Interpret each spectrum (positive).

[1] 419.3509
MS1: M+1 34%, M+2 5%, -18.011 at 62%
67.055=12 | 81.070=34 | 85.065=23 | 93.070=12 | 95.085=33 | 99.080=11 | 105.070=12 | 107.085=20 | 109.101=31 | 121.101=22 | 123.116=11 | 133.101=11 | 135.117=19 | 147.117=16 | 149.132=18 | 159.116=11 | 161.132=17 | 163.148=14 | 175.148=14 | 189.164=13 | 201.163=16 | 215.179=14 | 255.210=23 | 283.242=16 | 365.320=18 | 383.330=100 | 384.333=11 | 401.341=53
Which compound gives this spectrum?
Composition C27H47O3+; not identified further. Retention 781 s. Collision energy 30.
Peaks:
- 67.055 C5H7+
- 81.070 C6H9+
- 85.065 C5H9O+
- 93.070 C7H9+
- 95.085 C7H11+
- 99.080 C6H11O+
- 105.070 C8H9+
- 107.085 C8H11+
- 109.101 C8H13+
- 121.101 C9H13+
- 123.116 C9H15+
- 133.101 C10H13+
- 135.117 C10H15+
- 147.117 C11H15+
- 149.132 C11H17+
- 159.116 C12H15+
- 161.132 C12H17+
- 163.148 C12H19+
- 175.148 C13H19+
- 189.164 C14H21+
- 201.163 C15H21+
- 215.179 C16H23+
- 365.320 C27H41+ (3 H2O lost)
- 383.330 C27H43O+ (2 H2O lost)
- 401.341 C27H45O2+ (H2O lost)

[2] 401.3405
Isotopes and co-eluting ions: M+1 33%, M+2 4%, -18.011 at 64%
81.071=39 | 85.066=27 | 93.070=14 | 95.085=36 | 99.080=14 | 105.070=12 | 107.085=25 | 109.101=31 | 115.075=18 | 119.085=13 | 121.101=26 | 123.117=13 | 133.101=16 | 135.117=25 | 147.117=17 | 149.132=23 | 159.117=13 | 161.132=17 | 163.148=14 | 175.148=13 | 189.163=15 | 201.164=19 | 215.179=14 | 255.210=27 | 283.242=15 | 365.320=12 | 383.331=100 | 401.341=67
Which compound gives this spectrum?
Composition C27H45O2+; not identified further. Class: Steroids and steroid derivatives. Retention 782 s. Collision energy 30.
Peaks:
- 93.070 C7H9+
- 95.085 C7H11+
- 99.080 C6H11O+
- 105.070 C8H9+
- 107.085 C8H11+
- 109.101 C8H13+
- 115.075 C6H11O2+
- 119.085 C9H11+
- 121.101 C9H13+
- 123.117 C9H15+
- 133.101 C10H13+
- 135.117 C10H15+
- 147.117 C11H15+
- 149.132 C11H17+
- 159.117 C12H15+
- 161.132 C12H17+
- 163.148 C12H19+
- 175.148 C13H19+
- 189.163 C14H21+
- 201.164 C15H21+
- 215.179 C16H23+ (C11H22O2 lost)
- 255.210 C19H27+ (C8H18O2 lost)
- 283.242 C21H31+ (C6H14O2 lost)
- 365.320 C27H41+ (2 H2O lost)
- 383.331 C27H43O+ (H2O lost)
- 401.341 C27H45O2+ (precursor)
Possible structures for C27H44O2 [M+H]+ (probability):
- CC(=CO)C(=O)CCC(C)C1CCC2C3CCC4CCCCC4(C)C3CCC12C, p=0.19
- CC(CCC1OC1(C)C)C1CCC2C3C=CC4CC(O)CCC4(C)C3CCC12C, p=0.06
- CCC(=O)CCC(C)C1CCC2C3CC=C4CC(C)(O)CCC4(C)C3CCC12C, p=0.04
- something else, p=0.71

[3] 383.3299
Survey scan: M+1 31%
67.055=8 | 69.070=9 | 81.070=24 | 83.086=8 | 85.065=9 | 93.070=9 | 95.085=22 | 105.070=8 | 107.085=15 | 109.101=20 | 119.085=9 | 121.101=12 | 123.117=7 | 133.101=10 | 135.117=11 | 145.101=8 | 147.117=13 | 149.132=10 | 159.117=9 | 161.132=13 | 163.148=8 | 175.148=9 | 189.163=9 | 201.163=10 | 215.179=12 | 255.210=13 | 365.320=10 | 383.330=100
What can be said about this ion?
Composition C27H43O+; not identified further. Retention 782 s. Collision energy 30.
Peaks:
- 67.055 C5H7+
- 69.070 C5H9+
- 81.070 C6H9+
- 83.086 C6H11+
- 85.065 C5H9O+
- 93.070 C7H9+
- 95.085 C7H11+
- 105.070 C8H9+
- 107.085 C8H11+
- 109.101 C8H13+
- 119.085 C9H11+
- 121.101 C9H13+
- 123.117 C9H15+
- 133.101 C10H13+
- 135.117 C10H15+
- 145.101 C11H13+
- 147.117 C11H15+
- 149.132 C11H17+
- 159.117 C12H15+
- 161.132 C12H17+
- 163.148 C12H19+
- 175.148 C13H19+
- 189.163 C14H21+ (C13H22O lost)
- 201.163 C15H21+ (C12H22O lost)
- 215.179 C16H23+ (C11H20O lost)
- 255.210 C19H27+ (C8H16O lost)
- 365.320 C27H41+ (H2O lost)
- 383.330 C27H43O+ (precursor)

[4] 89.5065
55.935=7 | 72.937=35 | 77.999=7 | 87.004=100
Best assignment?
Unknown. Retention 785 s. Collision energy 30.

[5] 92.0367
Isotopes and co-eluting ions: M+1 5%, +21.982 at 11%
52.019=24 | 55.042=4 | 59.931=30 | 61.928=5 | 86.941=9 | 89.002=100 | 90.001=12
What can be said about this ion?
Unknown. Retention 785 s. Collision energy 30.

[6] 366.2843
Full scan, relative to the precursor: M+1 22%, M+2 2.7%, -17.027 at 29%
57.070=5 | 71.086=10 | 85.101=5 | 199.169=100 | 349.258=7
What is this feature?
C18H40NO6+; most likely C18H36O6 as [M+NH4]+. No structure assigned. Class: Fatty Acyls. Retention 786 s. Collision energy 30.
Peaks:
- 57.070 C4H9+
- 71.086 C5H11+
- 85.101 C6H13+
- 199.169 C12H23O2+ (C6H17NO4 lost)
- 349.258 C18H37O6+ (NH3 lost)
Possible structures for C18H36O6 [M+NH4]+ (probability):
- 2-[2-[2-(2-hydroxyethoxy)ethoxy]ethoxy]ethyl decanoate, CCCCCCCCCC(=O)OCCOCCOCCOCCO, p=0.43
- something else, p=0.57

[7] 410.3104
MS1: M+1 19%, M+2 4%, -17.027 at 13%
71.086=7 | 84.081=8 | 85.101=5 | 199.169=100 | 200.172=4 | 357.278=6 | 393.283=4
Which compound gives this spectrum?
Composition C20H44NO7+; not identified further. Retention 787 s. Collision energy 30.
Peaks:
- 71.086 C5H11+
- 85.101 C6H13+
- 199.169 C12H23O2+
- 393.283 C20H41O7+ (NH3 lost)

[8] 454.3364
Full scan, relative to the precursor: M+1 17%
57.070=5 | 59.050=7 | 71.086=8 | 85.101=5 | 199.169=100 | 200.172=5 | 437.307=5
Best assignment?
C22H48NO8+; most likely C22H44O8 as [M+NH4]+. No structure assigned. Retention 787 s. Collision energy 30.
Peaks:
- 57.070 C4H9+
- 59.050 C3H7O+
- 71.086 C5H11+
- 85.101 C6H13+
- 199.169 C12H23O2+
Possible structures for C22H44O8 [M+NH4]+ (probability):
- CCCCCCCCCC(=O)OCCOCCOCCOCCOCCOCCO, p=0.44
- something else, p=0.56

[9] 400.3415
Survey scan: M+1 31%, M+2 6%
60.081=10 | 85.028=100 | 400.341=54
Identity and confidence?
Composition C23H46NO4+; not identified further. Class: Fatty Acyls. Retention 787 s. Collision energy 30.
Peaks:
- 60.081 C3H10N+
- 85.028 C4H5O2+
- 400.341 C23H46NO4+ (precursor)

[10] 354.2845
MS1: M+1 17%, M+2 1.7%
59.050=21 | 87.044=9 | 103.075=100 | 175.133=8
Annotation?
C17H40NO6+; most likely C17H36O6 as [M+NH4]+. No structure assigned. Retention 788 s. Collision energy 30.
Peaks:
- 59.050 C3H7O+
- 87.044 C4H7O2+
- 103.075 C5H11O2+
- 175.133 C9H19O3+ (C8H21NO3 lost)
Possible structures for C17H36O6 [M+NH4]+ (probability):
- CCCCOCCOCCOCOCCOCCOCCCC, p=0.42
- something else, p=0.58

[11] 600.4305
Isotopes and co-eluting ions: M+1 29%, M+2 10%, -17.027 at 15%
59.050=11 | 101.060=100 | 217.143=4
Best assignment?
Tentative composition C29H62NO11+. Retention 788 s. Collision energy 30.
Peaks:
- 59.050 C3H7O+
- 101.060 C5H9O2+
- 217.143 C11H21O4+
Possible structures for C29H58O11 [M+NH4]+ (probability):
- CC(=O)OCC(C)OCC(C)OCC(C)OCC(C)OCC(C)OCC(C)OCC(C)OCC(C)OCC(C)O (in silico), p=0.09
- CCC(=O)OCCOCC(C)OCC(C)OCC(C)OCC(C)OCC(C)OCC(C)OCC(C)OCC(C)O (in silico), p=0.04
- something else, p=0.87

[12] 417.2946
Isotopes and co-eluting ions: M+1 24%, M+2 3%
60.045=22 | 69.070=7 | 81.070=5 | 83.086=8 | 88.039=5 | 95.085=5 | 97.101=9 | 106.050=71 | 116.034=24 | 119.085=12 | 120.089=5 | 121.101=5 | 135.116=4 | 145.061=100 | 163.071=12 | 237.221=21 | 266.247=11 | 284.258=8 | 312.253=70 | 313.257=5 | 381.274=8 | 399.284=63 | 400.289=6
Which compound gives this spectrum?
C21H41N2O6+; most likely C21H40N2O6 as [M+H]+. No structure assigned. Retention 789 s. Collision energy 30.
Peaks:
- 60.045 C2H6NO+
- 69.070 C5H9+
- 81.070 C6H9+
- 83.086 C6H11+
- 88.039 C3H6NO2+
- 95.085 C7H11+
- 97.101 C7H13+
- 106.050 C3H8NO3+
- 116.034 C4H6NO3+
- 119.085 C9H11+
- 121.101 C9H13+
- 135.116 C10H15+
- 145.061 C5H9N2O3+
- 163.071 C5H11N2O4+
- 237.221 C16H29O+ (C5H12N2O5 lost)
- 266.247 C17H32NO+ (C4H9NO5 lost)
- 284.258 C17H34NO2+ (C4H7NO4 lost)
- 312.253 C18H34NO3+ (C3H7NO3 lost)
- 381.274 C21H37N2O4+ (2 H2O lost)
- 399.284 C21H39N2O5+ (H2O lost)
Possible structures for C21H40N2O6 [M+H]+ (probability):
- CCCCCCCCCCCCCC(O)CC(=O)NCC(=O)NC(CO)C(=O)O (in silico), p=0.15
- CC(C)CCCCCCCCCCC(O)CC(=O)NCC(=O)NC(CO)C(=O)O (in silico), p=0.06
- something else, p=0.79

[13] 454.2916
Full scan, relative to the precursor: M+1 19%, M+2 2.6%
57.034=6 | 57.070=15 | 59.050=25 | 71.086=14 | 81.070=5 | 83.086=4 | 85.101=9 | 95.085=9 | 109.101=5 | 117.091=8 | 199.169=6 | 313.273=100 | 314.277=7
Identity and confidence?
Level 3: LPE 16:0 | C21H44NO7P | [M+H]+. Retention 790 s. Collision energy 30.
Peaks:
- 57.034 C3H5O+
- 57.070 C4H9+
- 59.050 C3H7O+
- 71.086 C5H11+
- 81.070 C6H9+
- 83.086 C6H11+
- 85.101 C6H13+
- 95.085 C7H11+
- 109.101 C8H13+
- 117.091 C6H13O2+
- 199.169 C12H23O2+
- 313.273 C19H37O3+ (C2H8NO4P lost)

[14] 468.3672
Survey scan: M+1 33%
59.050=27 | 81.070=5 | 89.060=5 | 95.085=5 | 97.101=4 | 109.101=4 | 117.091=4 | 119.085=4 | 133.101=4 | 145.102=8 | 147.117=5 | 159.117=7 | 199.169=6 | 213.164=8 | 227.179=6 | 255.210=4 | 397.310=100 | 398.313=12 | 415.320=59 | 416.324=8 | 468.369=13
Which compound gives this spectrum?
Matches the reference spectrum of trihydroxycholestanoic acid. Formula C27H46O5, ion [M+NH4]+, structure CC(CCCC(C)C1CCC2C3C(O)CC4CC(O)CCC4(C)C3CC(O)C12C)C(=O)O. Regioisomers cannot be ruled out by MS2. Retention 791 s. Collision energy 30.
Peaks:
- 81.070 C6H9+
- 95.085 C7H11+
- 97.101 C7H13+
- 109.101 C8H13+
- 119.085 C9H11+
- 133.101 C10H13+
- 145.102 C11H13+
- 147.117 C11H15+
- 159.117 C12H15+
- 213.164 C16H21+
- 227.179 C17H23+
- 255.210 C19H27+
- 397.310 C27H41O2+ (H9NO3 lost)
- 415.320 C27H43O3+ (2 H2O + NH3 lost)
- 468.369 C27H50NO5+ (precursor)

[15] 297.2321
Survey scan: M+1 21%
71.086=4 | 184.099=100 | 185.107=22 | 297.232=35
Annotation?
Level 2: N-(1-Methylheptyl)-N'-phenyl-1,4-benzenediamine | C20H28N2 | [M+H]+ | CCCCCCC(C)Nc1ccc(Nc2ccccc2)cc1. Retention 791 s. Collision energy 30.
Peaks:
- 71.086 C5H11+ from *CCCCC
- 184.099 C12H12N2+•
- 185.107 C12H13N2+ from *Nc1ccc(Nc2ccccc2)cc1
- 297.232 C20H29N2+ (precursor)

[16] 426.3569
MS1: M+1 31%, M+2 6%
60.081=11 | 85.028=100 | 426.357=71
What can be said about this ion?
Composition C25H48NO4+; not identified further. Retention 792 s. Collision energy 30.
Peaks:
- 60.081 C3H10N+
- 85.028 C4H5O2+
- 426.357 C25H48NO4+ (precursor)

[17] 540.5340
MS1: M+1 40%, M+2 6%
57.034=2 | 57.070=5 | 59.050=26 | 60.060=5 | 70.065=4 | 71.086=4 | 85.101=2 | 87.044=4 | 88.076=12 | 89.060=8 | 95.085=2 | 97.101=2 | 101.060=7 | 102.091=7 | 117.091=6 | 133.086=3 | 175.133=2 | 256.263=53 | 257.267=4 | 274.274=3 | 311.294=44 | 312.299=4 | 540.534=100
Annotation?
Composition C34H70NO3+; not identified further. Retention 793 s. Collision energy 30.
Peaks:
- 57.034 C3H5O+
- 57.070 C4H9+
- 59.050 C3H7O+
- 70.065 C4H8N+
- 71.086 C5H11+
- 85.101 C6H13+
- 87.044 C4H7O2+
- 88.076 C4H10NO+
- 95.085 C7H11+
- 97.101 C7H13+
- 101.060 C5H9O2+
- 102.091 C5H12NO+
- 117.091 C6H13O2+
- 175.133 C9H19O3+
- 256.263 C16H34NO+
- 274.274 C16H36NO2+
- 311.294 C20H39O2+
- 540.534 C34H70NO3+ (precursor)
Possible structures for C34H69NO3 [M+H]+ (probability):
- 2-[dodecyl(2-hydroxyethyl)amino]ethyl octadecanoate, CCCCCCCCCCCCCCCCCC(=O)OCCN(CCO)CCCCCCCCCCCC, p=0.14
- something else, p=0.86

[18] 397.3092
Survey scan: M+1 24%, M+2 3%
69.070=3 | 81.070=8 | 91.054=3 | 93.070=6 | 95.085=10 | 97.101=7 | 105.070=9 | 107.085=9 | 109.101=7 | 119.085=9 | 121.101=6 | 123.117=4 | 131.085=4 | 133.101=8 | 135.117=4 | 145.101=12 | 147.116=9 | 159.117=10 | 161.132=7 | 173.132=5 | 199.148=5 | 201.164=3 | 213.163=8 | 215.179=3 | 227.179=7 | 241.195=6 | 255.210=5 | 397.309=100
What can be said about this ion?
Composition C27H41O2+; not identified further. Retention 794 s. Collision energy 30.
Peaks:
- 69.070 C5H9+
- 81.070 C6H9+
- 91.054 C7H7+
- 93.070 C7H9+
- 95.085 C7H11+
- 97.101 C7H13+
- 105.070 C8H9+
- 107.085 C8H11+
- 109.101 C8H13+
- 119.085 C9H11+
- 121.101 C9H13+
- 123.117 C9H15+
- 131.085 C10H11+
- 133.101 C10H13+
- 135.117 C10H15+
- 145.101 C11H13+
- 147.116 C11H15+
- 159.117 C12H15+
- 161.132 C12H17+
- 173.132 C13H17+
- 199.148 C15H19+ (C12H22O2 lost)
- 201.164 C15H21+ (C12H20O2 lost)
- 213.163 C16H21+ (C11H20O2 lost)
- 215.179 C16H23+ (C11H18O2 lost)
- 227.179 C17H23+ (C10H18O2 lost)
- 241.195 C18H25+ (C9H16O2 lost)
- 255.210 C19H27+ (C8H14O2 lost)
- 397.309 C27H41O2+ (precursor)

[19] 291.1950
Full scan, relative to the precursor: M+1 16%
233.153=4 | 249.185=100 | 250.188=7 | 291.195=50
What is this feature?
Composition C18H27O3+; not identified further. Retention 796 s. Collision energy 30.
Peaks:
- 233.153 C15H21O2+ (C3H6O lost)
- 249.185 C16H25O2+ (C2H2O lost)
- 291.195 C18H27O3+ (precursor)

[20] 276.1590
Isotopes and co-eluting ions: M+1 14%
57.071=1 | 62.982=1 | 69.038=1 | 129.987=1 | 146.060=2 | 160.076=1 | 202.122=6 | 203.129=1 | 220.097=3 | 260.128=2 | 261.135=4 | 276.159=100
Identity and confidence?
C16H22NO3+; most likely C16H21NO3 as [M+H]+. No structure assigned. Retention 796 s. Collision energy 30.
Peaks:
- 57.071 C4H9+
- 146.060 C9H8NO+ (C7H14O2 lost)
- 160.076 C10H10NO+ (C6H12O2 lost)
- 202.122 C13H16NO+ (C3H6O2 lost)
- 203.129 C13H17NO+•
- 220.097 C12H14NO3+ (C4H8 lost)
- 260.128 C15H18NO3+ (CH4 lost)
- 261.135 C15H19NO3+•
- 276.159 C16H22NO3+ (precursor)

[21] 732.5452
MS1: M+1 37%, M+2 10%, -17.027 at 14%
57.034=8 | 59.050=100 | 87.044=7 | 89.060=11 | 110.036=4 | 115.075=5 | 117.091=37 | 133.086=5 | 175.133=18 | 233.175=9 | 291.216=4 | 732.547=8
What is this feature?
Best structure, with high confidence: PPG (12), CC(O)COC(C)COC(C)COC(C)COC(C)COC(C)COC(C)COC(C)COC(C)COC(C)COC(C)COC(C)CO (C36H74O13, [M+NH4]+). Class: Organooxygen compounds. Retention 796 s. Collision energy 30.
Peaks:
- 57.034 C3H5O+
- 59.050 C3H7O+
- 87.044 C4H7O2+
- 89.060 C4H9O2+ from *COC(C)CO
- 115.075 C6H11O2+
- 117.091 C6H13O2+
- 133.086 C6H13O3+
- 175.133 C9H19O3+
- 233.175 C12H25O4+
- 291.216 C15H31O5+
- 732.547 C36H78NO13+ (precursor)
Possible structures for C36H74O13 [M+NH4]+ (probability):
- PPG (12), CC(O)COC(C)COC(C)COC(C)COC(C)COC(C)COC(C)COC(C)COC(C)COC(C)COC(C)COC(C)CO, p=0.92
- something else, p=0.08

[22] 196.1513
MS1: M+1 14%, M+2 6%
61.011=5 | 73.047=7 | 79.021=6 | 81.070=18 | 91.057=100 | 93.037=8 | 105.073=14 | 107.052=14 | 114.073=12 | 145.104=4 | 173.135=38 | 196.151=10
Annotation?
Unknown. Retention 798 s. Collision energy 30.

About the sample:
MS platform: Thermo Scientific Q Exactive Plus
